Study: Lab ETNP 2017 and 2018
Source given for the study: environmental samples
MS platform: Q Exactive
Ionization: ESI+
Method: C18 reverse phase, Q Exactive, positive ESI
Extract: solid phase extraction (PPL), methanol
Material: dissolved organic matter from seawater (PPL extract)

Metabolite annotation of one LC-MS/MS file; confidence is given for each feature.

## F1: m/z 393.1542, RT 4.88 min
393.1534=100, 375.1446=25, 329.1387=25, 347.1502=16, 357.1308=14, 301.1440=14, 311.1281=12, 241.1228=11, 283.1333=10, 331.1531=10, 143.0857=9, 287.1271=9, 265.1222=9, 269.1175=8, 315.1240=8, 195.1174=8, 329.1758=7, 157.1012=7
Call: Ion C20H25O8+, likely [M+H]+ of C20H24O8; structure open. (p = 0.83).
Assigned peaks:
  143.0857: C11H11+
  157.1012: C12H13+
  195.1174: C15H15+
  241.1228: C16H17O2+
  265.1222: C18H17O2+
  269.1175: C17H17O3+
  283.1333: C18H19O3+
  287.1271: C17H19O4+
  301.1440: C18H21O4+
  311.1281: C19H19O4+
  315.1240: C18H19O5+
  329.1387: C19H21O5+
  347.1502: C19H23O6+
  375.1446: C20H23O7+
  393.1534: C20H25O8+ (precursor)

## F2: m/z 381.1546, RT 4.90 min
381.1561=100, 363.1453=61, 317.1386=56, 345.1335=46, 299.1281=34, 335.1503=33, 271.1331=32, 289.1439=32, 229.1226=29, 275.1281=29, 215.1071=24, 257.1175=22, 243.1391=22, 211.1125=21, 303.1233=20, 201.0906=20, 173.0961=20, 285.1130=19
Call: Ion C19H25O8+, likely [M+H]+ of C19H24O8; structure open. (p = 0.96).
Assigned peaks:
  173.0961: C12H13O+
  201.0906: C13H13O2+
  211.1125: C15H15O+
  215.1071: C14H15O2+
  229.1226: C15H17O2+
  243.1391: C16H19O2+
  257.1175: C16H17O3+
  271.1331: C17H19O3+
  275.1281: C16H19O4+
  285.1130: C17H17O4+
  289.1439: C17H21O4+
  299.1281: C18H19O4+
  303.1233: C17H19O5+
  317.1386: C18H21O5+
  335.1503: C18H23O6+
  345.1335: C19H21O6+
  363.1453: C19H23O7+
  381.1561: C19H25O8+ (precursor)

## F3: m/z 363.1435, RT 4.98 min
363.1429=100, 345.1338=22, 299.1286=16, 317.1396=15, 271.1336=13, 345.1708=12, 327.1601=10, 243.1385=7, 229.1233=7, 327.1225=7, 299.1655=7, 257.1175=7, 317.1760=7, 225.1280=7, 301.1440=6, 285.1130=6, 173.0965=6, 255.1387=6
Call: Ion formula C19H23O7+; adduct and structure open. (p = 0.99).
Assigned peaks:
  173.0965: C12H13O+
  225.1280: C16H17O+
  229.1233: C15H17O2+
  243.1385: C16H19O2+
  255.1387: C17H19O2+
  257.1175: C16H17O3+
  271.1336: C17H19O3+
  285.1130: C17H17O4+
  299.1286: C18H19O4+
  301.1440: C18H21O4+
  317.1396: C18H21O5+
  327.1225: C19H19O5+
  345.1338: C19H21O6+
  363.1429: C19H23O7+ (precursor)

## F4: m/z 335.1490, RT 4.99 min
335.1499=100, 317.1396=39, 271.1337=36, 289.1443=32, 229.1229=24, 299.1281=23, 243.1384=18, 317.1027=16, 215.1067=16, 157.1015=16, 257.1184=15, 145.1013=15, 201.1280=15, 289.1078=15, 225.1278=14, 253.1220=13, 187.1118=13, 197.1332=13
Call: Ion C18H23O6+, likely [M+H]+ of C18H22O6; structure open. (p = 0.86).
Assigned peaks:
  145.1013: C11H13+
  157.1015: C12H13+
  187.1118: C13H15O+
  197.1332: C15H17+
  201.1280: C14H17O+
  215.1067: C14H15O2+
  225.1278: C16H17O+
  229.1229: C15H17O2+
  243.1384: C16H19O2+
  253.1220: C17H17O2+
  257.1184: C16H17O3+
  271.1337: C17H19O3+
  289.1078: C16H17O5+
  289.1443: C17H21O4+
  299.1281: C18H19O4+
  317.1396: C18H21O5+
  335.1499: C18H23O6+ (precursor)

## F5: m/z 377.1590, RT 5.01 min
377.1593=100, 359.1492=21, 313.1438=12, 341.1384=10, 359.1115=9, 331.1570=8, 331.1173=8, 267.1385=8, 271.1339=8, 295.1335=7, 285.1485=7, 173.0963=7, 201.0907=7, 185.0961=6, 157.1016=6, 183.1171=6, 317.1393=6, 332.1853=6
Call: Ion formula C20H25O7+; adduct and structure open. (p = 1.00).
Assigned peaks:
  157.1016: C12H13+
  173.0963: C12H13O+
  183.1171: C14H15+
  185.0961: C13H13O+
  201.0907: C13H13O2+
  267.1385: C18H19O2+
  271.1339: C17H19O3+
  285.1485: C18H21O3+
  295.1335: C19H19O3+
  313.1438: C19H21O4+
  317.1393: C18H21O5+
  331.1173: C18H19O6+
  341.1384: C20H21O5+
  359.1492: C20H23O6+
  377.1593: C20H25O7+ (precursor)

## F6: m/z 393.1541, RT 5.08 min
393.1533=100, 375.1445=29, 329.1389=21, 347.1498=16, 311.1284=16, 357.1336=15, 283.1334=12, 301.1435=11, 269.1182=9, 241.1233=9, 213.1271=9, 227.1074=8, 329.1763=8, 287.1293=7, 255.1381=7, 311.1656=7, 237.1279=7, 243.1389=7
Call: Ion formula C20H25O8+; adduct and structure open. (p = 1.00).
Assigned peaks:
  213.1271: C15H17O+
  227.1074: C15H15O2+
  237.1279: C17H17O+
  241.1233: C16H17O2+
  243.1389: C16H19O2+
  255.1381: C17H19O2+
  269.1182: C17H17O3+
  283.1334: C18H19O3+
  301.1435: C18H21O4+
  311.1284: C19H19O4+
  329.1389: C19H21O5+
  347.1498: C19H23O6+
  357.1336: C20H21O6+
  375.1445: C20H23O7+
  393.1533: C20H25O8+ (precursor)

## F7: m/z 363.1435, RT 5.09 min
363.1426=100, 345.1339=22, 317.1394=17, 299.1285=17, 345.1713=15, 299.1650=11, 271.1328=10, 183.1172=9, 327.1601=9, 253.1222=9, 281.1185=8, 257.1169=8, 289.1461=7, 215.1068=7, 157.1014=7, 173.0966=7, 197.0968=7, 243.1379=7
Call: Ion formula C19H23O7+; adduct and structure open. (p = 0.99).
Assigned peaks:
  157.1014: C12H13+
  173.0966: C12H13O+
  183.1172: C14H15+
  197.0968: C14H13O+
  215.1068: C14H15O2+
  243.1379: C16H19O2+
  253.1222: C17H17O2+
  257.1169: C16H17O3+
  271.1328: C17H19O3+
  299.1285: C18H19O4+
  317.1394: C18H21O5+
  345.1339: C19H21O6+
  363.1426: C19H23O7+ (precursor)

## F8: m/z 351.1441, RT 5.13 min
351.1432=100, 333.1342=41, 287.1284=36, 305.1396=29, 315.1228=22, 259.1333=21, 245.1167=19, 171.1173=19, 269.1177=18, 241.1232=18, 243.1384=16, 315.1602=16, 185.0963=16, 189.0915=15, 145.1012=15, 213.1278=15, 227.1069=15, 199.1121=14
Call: Ion C18H23O7+, likely [M+H]+ of C18H22O7; structure open. (p = 0.88).
Assigned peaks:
  145.1012: C11H13+
  171.1173: C13H15+
  185.0963: C13H13O+
  189.0915: C12H13O2+
  199.1121: C14H15O+
  213.1278: C15H17O+
  227.1069: C15H15O2+
  241.1232: C16H17O2+
  243.1384: C16H19O2+
  245.1167: C15H17O3+
  259.1333: C16H19O3+
  269.1177: C17H17O3+
  287.1284: C17H19O4+
  305.1396: C17H21O5+
  315.1228: C18H19O5+
  333.1342: C18H21O6+
  351.1432: C18H23O7+ (precursor)

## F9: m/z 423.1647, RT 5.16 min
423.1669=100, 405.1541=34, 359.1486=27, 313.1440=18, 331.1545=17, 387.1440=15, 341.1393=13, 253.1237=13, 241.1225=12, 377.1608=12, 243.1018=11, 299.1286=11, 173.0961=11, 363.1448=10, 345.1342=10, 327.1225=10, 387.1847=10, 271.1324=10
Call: Ion C21H27O9+, likely [M+H]+ of C21H26O9; structure open. (p = 0.84).
Chance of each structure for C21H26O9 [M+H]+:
  COC1C(=O)OC2OC34C(=O)OC5CC(C(C)(C)C)C21C53CC1OC(=O)C(C)C14O: 8%
  CC1=CC(=O)C(O)C2(C)C1CC1OC(=O)C(OC=O)C3C(C)C(O)C4(O)OCC13C42: 7%
  CC1C(=O)OC2C(O)C34C5CC(C(C)(C)C)C36C(OC(=O)C6C)OC4(C(=O)O5)C12O: 6%
  CC1C(=O)CC2C(O)C34C5CC(C(C)(C)C)C36C(OC(=O)C6O)OC4(C(=O)O5)C12O: 3%
  not listed: 76%
Assigned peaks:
  173.0961: C12H13O+
  241.1225: C16H17O2+
  243.1018: C15H15O3+
  271.1324: C17H19O3+
  299.1286: C18H19O4+
  313.1440: C19H21O4+
  327.1225: C19H19O5+
  331.1545: C19H23O5+
  341.1393: C20H21O5+
  345.1342: C19H21O6+
  359.1486: C20H23O6+
  363.1448: C19H23O7+
  377.1608: C20H25O7+
  387.1440: C21H23O7+
  405.1541: C21H25O8+
  423.1669: C21H27O9+ (precursor)

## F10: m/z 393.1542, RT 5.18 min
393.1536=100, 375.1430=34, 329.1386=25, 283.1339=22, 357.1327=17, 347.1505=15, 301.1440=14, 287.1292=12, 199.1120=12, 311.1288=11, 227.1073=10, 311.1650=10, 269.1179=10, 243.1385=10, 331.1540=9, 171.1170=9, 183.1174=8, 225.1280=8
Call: Ion C20H25O8+, likely [M+H]+ of C20H24O8; structure open. (p = 0.85).
Assigned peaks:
  171.1170: C13H15+
  183.1174: C14H15+
  199.1120: C14H15O+
  225.1280: C16H17O+
  227.1073: C15H15O2+
  243.1385: C16H19O2+
  269.1179: C17H17O3+
  283.1339: C18H19O3+
  301.1440: C18H21O4+
  311.1288: C19H19O4+
  329.1386: C19H21O5+
  331.1540: C19H23O5+
  357.1327: C20H21O6+
  375.1430: C20H23O7+
  393.1536: C20H25O8+ (precursor)

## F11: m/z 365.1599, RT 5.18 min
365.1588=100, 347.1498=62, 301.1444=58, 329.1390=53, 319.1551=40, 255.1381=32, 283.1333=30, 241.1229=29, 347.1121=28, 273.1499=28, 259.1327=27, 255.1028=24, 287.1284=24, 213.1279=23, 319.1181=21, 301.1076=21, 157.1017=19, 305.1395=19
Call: Ion C19H25O7+, likely [M+H]+ of C19H24O7; structure open. (p = 0.90).
Assigned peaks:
  157.1017: C12H13+
  213.1279: C15H17O+
  241.1229: C16H17O2+
  255.1028: C16H15O3+
  255.1381: C17H19O2+
  259.1327: C16H19O3+
  283.1333: C18H19O3+
  287.1284: C17H19O4+
  301.1076: C17H17O5+
  301.1444: C18H21O4+
  305.1395: C17H21O5+
  319.1181: C17H19O6+
  319.1551: C18H23O5+
  329.1390: C19H21O5+
  347.1498: C19H23O6+
  365.1588: C19H25O7+ (precursor)

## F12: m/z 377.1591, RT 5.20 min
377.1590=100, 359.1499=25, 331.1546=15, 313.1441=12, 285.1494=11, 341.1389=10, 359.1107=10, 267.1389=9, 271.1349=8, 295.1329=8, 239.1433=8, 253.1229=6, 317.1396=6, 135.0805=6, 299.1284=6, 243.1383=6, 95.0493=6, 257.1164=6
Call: Ion formula C20H25O7+; adduct and structure open. (p = 1.00).
Assigned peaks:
  95.0493: C6H7O+
  135.0805: C9H11O+
  239.1433: C17H19O+
  243.1383: C16H19O2+
  253.1229: C17H17O2+
  267.1389: C18H19O2+
  285.1494: C18H21O3+
  295.1329: C19H19O3+
  299.1284: C18H19O4+
  313.1441: C19H21O4+
  317.1396: C18H21O5+
  331.1546: C19H23O5+
  341.1389: C20H21O5+
  359.1499: C20H23O6+
  377.1590: C20H25O7+ (precursor)

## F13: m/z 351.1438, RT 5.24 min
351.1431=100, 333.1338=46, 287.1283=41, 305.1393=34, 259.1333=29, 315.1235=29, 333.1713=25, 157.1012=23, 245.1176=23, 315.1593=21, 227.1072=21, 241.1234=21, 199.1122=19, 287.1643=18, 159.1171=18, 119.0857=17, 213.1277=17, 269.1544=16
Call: Ion C18H23O7+, likely [M+H]+ of C18H22O7; structure open. (p = 0.88).
Assigned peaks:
  119.0857: C9H11+
  157.1012: C12H13+
  159.1171: C12H15+
  199.1122: C14H15O+
  213.1277: C15H17O+
  227.1072: C15H15O2+
  241.1234: C16H17O2+
  245.1176: C15H17O3+
  259.1333: C16H19O3+
  287.1283: C17H19O4+
  305.1393: C17H21O5+
  315.1235: C18H19O5+
  333.1338: C18H21O6+
  351.1431: C18H23O7+ (precursor)

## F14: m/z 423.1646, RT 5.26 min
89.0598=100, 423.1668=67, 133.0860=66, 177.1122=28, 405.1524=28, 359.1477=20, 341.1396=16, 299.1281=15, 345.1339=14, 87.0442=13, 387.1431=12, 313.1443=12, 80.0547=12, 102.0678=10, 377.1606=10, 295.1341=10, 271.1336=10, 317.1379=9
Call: Ion C21H27O9+, likely [M+H]+ of C21H26O9; structure open. (p = 0.96).
Assigned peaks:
  87.0442: C4H7O2+
  89.0598: C4H9O2+
  133.0860: C6H13O3+
  177.1122: C8H17O4+
  271.1336: C17H19O3+
  295.1341: C19H19O3+
  299.1281: C18H19O4+
  313.1443: C19H21O4+
  317.1379: C18H21O5+
  341.1396: C20H21O5+
  345.1339: C19H21O6+
  377.1606: C20H25O7+
  387.1431: C21H23O7+
  423.1668: C21H27O9+ (precursor)

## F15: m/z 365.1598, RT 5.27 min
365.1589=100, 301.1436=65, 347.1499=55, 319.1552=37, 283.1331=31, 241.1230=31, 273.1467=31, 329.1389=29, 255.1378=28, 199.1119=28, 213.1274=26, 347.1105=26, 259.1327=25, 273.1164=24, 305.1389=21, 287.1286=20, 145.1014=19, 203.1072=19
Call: Ion C19H25O7+, likely [M+H]+ of C19H24O7; structure open. (p = 0.88).
Assigned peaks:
  145.1014: C11H13+
  199.1119: C14H15O+
  203.1072: C13H15O2+
  213.1274: C15H17O+
  241.1230: C16H17O2+
  255.1378: C17H19O2+
  259.1327: C16H19O3+
  283.1331: C18H19O3+
  287.1286: C17H19O4+
  301.1436: C18H21O4+
  305.1389: C17H21O5+
  319.1552: C18H23O5+
  329.1389: C19H21O5+
  347.1499: C19H23O6+
  365.1589: C19H25O7+ (precursor)

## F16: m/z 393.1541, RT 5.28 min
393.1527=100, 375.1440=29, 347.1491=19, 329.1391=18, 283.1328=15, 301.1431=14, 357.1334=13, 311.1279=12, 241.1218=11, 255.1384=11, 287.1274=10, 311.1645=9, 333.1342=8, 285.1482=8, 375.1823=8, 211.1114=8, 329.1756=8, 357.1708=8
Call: Ion formula C20H25O8+; adduct and structure open. (p = 1.00).
Assigned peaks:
  211.1114: C15H15O+
  241.1218: C16H17O2+
  255.1384: C17H19O2+
  283.1328: C18H19O3+
  285.1482: C18H21O3+
  287.1274: C17H19O4+
  301.1431: C18H21O4+
  311.1279: C19H19O4+
  329.1391: C19H21O5+
  333.1342: C18H21O6+
  347.1491: C19H23O6+
  357.1334: C20H21O6+
  375.1440: C20H23O7+
  393.1527: C20H25O8+ (precursor)

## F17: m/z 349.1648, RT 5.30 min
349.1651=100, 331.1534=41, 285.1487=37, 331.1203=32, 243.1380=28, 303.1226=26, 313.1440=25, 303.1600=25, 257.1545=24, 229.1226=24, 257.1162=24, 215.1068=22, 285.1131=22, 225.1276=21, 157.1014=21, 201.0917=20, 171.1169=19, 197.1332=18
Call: Ion C19H25O6+, likely [M+H]+ of C19H24O6; structure open. (p = 0.90).
Assigned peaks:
  157.1014: C12H13+
  171.1169: C13H15+
  197.1332: C15H17+
  201.0917: C13H13O2+
  215.1068: C14H15O2+
  225.1276: C16H17O+
  229.1226: C15H17O2+
  243.1380: C16H19O2+
  257.1545: C17H21O2+
  285.1131: C17H17O4+
  285.1487: C18H21O3+
  303.1226: C17H19O5+
  303.1600: C18H23O4+
  313.1440: C19H21O4+
  331.1534: C19H23O5+
  349.1651: C19H25O6+ (precursor)

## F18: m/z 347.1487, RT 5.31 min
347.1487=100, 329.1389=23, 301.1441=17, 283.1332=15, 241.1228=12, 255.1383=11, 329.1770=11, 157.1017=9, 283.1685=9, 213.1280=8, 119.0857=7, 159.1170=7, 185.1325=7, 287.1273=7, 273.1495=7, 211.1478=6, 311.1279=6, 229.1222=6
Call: Ion formula C19H23O6+; adduct and structure open. (p = 1.00).
Assigned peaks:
  119.0857: C9H11+
  157.1017: C12H13+
  159.1170: C12H15+
  185.1325: C14H17+
  211.1478: C16H19+
  213.1280: C15H17O+
  229.1222: C15H17O2+
  241.1228: C16H17O2+
  255.1383: C17H19O2+
  273.1495: C17H21O3+
  283.1332: C18H19O3+
  287.1273: C17H19O4+
  301.1441: C18H21O4+
  311.1279: C19H19O4+
  329.1389: C19H21O5+
  347.1487: C19H23O6+ (precursor)

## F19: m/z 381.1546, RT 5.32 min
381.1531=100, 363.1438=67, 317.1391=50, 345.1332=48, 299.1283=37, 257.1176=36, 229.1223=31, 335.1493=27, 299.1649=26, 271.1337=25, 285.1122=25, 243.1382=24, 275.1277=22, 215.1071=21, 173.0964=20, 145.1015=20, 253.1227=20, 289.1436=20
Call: Ion C19H25O8+, likely [M+H]+ of C19H24O8; structure open. (p = 0.95).
Assigned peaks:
  145.1015: C11H13+
  173.0964: C12H13O+
  215.1071: C14H15O2+
  229.1223: C15H17O2+
  243.1382: C16H19O2+
  253.1227: C17H17O2+
  257.1176: C16H17O3+
  271.1337: C17H19O3+
  275.1277: C16H19O4+
  285.1122: C17H17O4+
  289.1436: C17H21O4+
  299.1283: C18H19O4+
  317.1391: C18H21O5+
  335.1493: C18H23O6+
  345.1332: C19H21O6+
  363.1438: C19H23O7+
  381.1531: C19H25O8+ (precursor)

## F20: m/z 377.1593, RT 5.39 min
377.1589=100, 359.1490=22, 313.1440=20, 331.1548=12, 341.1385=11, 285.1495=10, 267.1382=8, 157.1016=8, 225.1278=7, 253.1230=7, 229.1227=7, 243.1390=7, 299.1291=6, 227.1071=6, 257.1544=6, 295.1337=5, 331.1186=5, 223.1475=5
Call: Ion formula C20H25O7+; adduct and structure open. (p = 1.00).
Assigned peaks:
  157.1016: C12H13+
  223.1475: C17H19+
  225.1278: C16H17O+
  227.1071: C15H15O2+
  229.1227: C15H17O2+
  243.1390: C16H19O2+
  253.1230: C17H17O2+
  257.1544: C17H21O2+
  267.1382: C18H19O2+
  285.1495: C18H21O3+
  295.1337: C19H19O3+
  313.1440: C19H21O4+
  331.1186: C18H19O6+
  331.1548: C19H23O5+
  341.1385: C20H21O5+
  359.1490: C20H23O6+
  377.1589: C20H25O7+ (precursor)

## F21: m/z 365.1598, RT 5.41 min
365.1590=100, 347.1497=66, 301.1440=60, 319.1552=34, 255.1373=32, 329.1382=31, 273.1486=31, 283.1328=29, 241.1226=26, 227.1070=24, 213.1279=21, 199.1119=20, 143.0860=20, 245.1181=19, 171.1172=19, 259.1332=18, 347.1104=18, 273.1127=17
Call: Ion C19H25O7+, likely [M+H]+ of C19H24O7; structure open. (p = 0.89).
Assigned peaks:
  143.0860: C11H11+
  171.1172: C13H15+
  199.1119: C14H15O+
  213.1279: C15H17O+
  227.1070: C15H15O2+
  241.1226: C16H17O2+
  245.1181: C15H17O3+
  255.1373: C17H19O2+
  259.1332: C16H19O3+
  273.1127: C16H17O4+
  273.1486: C17H21O3+
  283.1328: C18H19O3+
  301.1440: C18H21O4+
  319.1552: C18H23O5+
  329.1382: C19H21O5+
  347.1497: C19H23O6+
  365.1590: C19H25O7+ (precursor)

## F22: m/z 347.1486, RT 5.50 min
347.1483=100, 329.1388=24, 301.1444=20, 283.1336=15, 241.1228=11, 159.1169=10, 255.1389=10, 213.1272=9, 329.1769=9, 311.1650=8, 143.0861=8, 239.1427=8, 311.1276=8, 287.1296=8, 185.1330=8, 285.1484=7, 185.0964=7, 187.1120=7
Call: Ion formula C19H23O6+; adduct and structure open. (p = 1.00).
Assigned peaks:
  143.0861: C11H11+
  159.1169: C12H15+
  185.0964: C13H13O+
  185.1330: C14H17+
  187.1120: C13H15O+
  213.1272: C15H17O+
  239.1427: C17H19O+
  241.1228: C16H17O2+
  255.1389: C17H19O2+
  283.1336: C18H19O3+
  285.1484: C18H21O3+
  301.1444: C18H21O4+
  311.1276: C19H19O4+
  329.1388: C19H21O5+
  347.1483: C19H23O6+ (precursor)

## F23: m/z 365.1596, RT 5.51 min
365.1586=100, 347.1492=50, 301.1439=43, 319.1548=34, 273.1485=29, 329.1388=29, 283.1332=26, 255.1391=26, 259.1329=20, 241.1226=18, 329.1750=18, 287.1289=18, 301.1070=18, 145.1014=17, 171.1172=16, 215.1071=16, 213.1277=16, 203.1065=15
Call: Ion C19H25O7+, likely [M+H]+ of C19H24O7; structure open. (p = 0.87).
Assigned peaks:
  145.1014: C11H13+
  171.1172: C13H15+
  203.1065: C13H15O2+
  213.1277: C15H17O+
  215.1071: C14H15O2+
  241.1226: C16H17O2+
  255.1391: C17H19O2+
  259.1329: C16H19O3+
  273.1485: C17H21O3+
  283.1332: C18H19O3+
  287.1289: C17H19O4+
  301.1070: C17H17O5+
  301.1439: C18H21O4+
  319.1548: C18H23O5+
  329.1388: C19H21O5+
  347.1492: C19H23O6+
  365.1586: C19H25O7+ (precursor)

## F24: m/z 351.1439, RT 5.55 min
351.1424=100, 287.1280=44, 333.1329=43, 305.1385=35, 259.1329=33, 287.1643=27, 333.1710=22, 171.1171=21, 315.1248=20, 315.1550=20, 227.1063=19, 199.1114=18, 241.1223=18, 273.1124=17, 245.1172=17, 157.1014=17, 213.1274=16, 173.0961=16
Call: Ion C18H23O7+, likely [M+H]+ of C18H22O7; structure open. (p = 0.87).
Assigned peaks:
  157.1014: C12H13+
  171.1171: C13H15+
  173.0961: C12H13O+
  199.1114: C14H15O+
  213.1274: C15H17O+
  227.1063: C15H15O2+
  241.1223: C16H17O2+
  245.1172: C15H17O3+
  259.1329: C16H19O3+
  273.1124: C16H17O4+
  287.1280: C17H19O4+
  305.1385: C17H21O5+
  333.1329: C18H21O6+
  351.1424: C18H23O7+ (precursor)

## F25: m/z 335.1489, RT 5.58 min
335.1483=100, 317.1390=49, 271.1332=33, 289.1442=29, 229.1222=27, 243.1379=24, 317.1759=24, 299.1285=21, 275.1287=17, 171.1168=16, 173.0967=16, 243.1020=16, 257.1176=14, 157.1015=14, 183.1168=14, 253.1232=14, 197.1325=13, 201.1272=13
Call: Ion C18H23O6+, likely [M+H]+ of C18H22O6; structure open. (p = 0.86).
Assigned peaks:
  157.1015: C12H13+
  171.1168: C13H15+
  173.0967: C12H13O+
  183.1168: C14H15+
  197.1325: C15H17+
  201.1272: C14H17O+
  229.1222: C15H17O2+
  243.1020: C15H15O3+
  243.1379: C16H19O2+
  253.1232: C17H17O2+
  257.1176: C16H17O3+
  271.1332: C17H19O3+
  275.1287: C16H19O4+
  289.1442: C17H21O4+
  299.1285: C18H19O4+
  317.1390: C18H21O5+
  335.1483: C18H23O6+ (precursor)

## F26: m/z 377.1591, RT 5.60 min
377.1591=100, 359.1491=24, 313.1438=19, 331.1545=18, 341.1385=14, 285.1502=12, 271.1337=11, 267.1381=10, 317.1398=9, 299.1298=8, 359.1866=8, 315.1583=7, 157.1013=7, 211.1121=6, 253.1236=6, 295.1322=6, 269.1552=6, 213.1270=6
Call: Ion formula C20H25O7+; adduct and structure open. (p = 1.00).
Assigned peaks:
  157.1013: C12H13+
  211.1121: C15H15O+
  213.1270: C15H17O+
  267.1381: C18H19O2+
  271.1337: C17H19O3+
  295.1322: C19H19O3+
  313.1438: C19H21O4+
  331.1545: C19H23O5+
  341.1385: C20H21O5+
  359.1491: C20H23O6+
  377.1591: C20H25O7+ (precursor)

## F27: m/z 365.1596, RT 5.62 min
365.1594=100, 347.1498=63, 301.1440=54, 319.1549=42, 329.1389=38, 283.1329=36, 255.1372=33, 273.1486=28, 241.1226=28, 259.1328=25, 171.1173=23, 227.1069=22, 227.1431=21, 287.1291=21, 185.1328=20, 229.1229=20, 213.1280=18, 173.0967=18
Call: Ion C19H25O7+, likely [M+H]+ of C19H24O7; structure open. (p = 0.88).
Assigned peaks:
  171.1173: C13H15+
  173.0967: C12H13O+
  185.1328: C14H17+
  213.1280: C15H17O+
  227.1069: C15H15O2+
  227.1431: C16H19O+
  229.1229: C15H17O2+
  241.1226: C16H17O2+
  255.1372: C17H19O2+
  259.1328: C16H19O3+
  273.1486: C17H21O3+
  283.1329: C18H19O3+
  301.1440: C18H21O4+
  319.1549: C18H23O5+
  329.1389: C19H21O5+
  347.1498: C19H23O6+
  365.1594: C19H25O7+ (precursor)

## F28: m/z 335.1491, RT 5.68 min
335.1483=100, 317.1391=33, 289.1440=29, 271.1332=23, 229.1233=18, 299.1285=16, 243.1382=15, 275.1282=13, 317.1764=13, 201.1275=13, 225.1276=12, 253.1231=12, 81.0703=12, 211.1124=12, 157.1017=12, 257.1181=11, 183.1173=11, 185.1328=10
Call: Ion C18H23O6+, likely [M+H]+ of C18H22O6; structure open. (p = 0.74).
Assigned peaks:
  81.0703: C6H9+
  157.1017: C12H13+
  183.1173: C14H15+
  185.1328: C14H17+
  201.1275: C14H17O+
  211.1124: C15H15O+
  225.1276: C16H17O+
  229.1233: C15H17O2+
  243.1382: C16H19O2+
  253.1231: C17H17O2+
  257.1181: C16H17O3+
  271.1332: C17H19O3+
  275.1282: C16H19O4+
  289.1440: C17H21O4+
  299.1285: C18H19O4+
  317.1391: C18H21O5+
  335.1483: C18H23O6+ (precursor)

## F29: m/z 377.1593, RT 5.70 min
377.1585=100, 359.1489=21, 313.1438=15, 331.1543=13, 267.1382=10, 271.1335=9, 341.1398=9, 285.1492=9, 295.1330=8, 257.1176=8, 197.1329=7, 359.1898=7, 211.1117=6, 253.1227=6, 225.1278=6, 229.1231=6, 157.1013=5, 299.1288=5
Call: Ion formula C20H25O7+; adduct and structure open. (p = 1.00).
Assigned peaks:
  157.1013: C12H13+
  197.1329: C15H17+
  211.1117: C15H15O+
  225.1278: C16H17O+
  229.1231: C15H17O2+
  253.1227: C17H17O2+
  257.1176: C16H17O3+
  267.1382: C18H19O2+
  271.1335: C17H19O3+
  285.1492: C18H21O3+
  295.1330: C19H19O3+
  299.1288: C18H19O4+
  313.1438: C19H21O4+
  331.1543: C19H23O5+
  359.1489: C20H23O6+
  377.1585: C20H25O7+ (precursor)
